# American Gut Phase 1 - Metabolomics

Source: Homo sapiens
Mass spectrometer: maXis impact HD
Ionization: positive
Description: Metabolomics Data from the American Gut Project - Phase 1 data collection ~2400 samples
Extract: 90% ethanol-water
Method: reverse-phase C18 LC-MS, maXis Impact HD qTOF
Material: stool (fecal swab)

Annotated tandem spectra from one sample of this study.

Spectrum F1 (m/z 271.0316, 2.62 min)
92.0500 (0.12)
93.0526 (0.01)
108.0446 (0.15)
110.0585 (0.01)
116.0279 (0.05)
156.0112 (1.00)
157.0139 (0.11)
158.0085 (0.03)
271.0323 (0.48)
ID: Neutral formula C9H10N4O2S2 ([M+H]+); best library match sulfamethizole, SMILES Cc1nnc(NS(=O)(=O)c2ccc(N)cc2)s1. Isomers are not excluded.
Annotated peaks: 92.0500: C6H6N+ from *c1ccc(N)cc1; 108.0446: C6H6NO+; 116.0279: C3H6N3S+; 156.0112: C6H6NO2S+ from *S(=O)(=O)c1ccc(N)cc1; 158.0085: C6H8NS2+; 271.0323: C9H11N4O2S2+ (precursor)

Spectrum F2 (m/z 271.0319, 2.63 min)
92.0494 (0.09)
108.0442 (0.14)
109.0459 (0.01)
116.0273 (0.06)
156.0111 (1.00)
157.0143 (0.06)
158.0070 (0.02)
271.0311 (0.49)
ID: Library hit: sulfamethizole; C9H10N4O2S2; [M+H]+; c1cc(N)ccc1S(=O)(=O)Nc1nnc(C)s1.
Annotated peaks: 92.0494: C6H6N+ from *c1ccc(N)cc1; 108.0442: C6H6NO+; 116.0273: C3H6N3S+; 156.0111: C6H6NO2S+ from *S(=O)(=O)c1ccc(N)cc1; 271.0311: C9H11N4O2S2+ (precursor)

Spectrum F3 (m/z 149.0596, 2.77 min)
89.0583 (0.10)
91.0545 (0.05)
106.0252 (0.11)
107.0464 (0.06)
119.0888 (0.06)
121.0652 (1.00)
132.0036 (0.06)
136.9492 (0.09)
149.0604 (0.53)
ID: Likely formula C9H8O2 ([M+H]+, ion C9H9O2+). Confidence 0.95.
Annotated peaks: 91.0545: C7H7+ loss of C2H2O2; 121.0652: C8H9O+ loss of CO; 149.0604: C9H9O2+ (precursor)
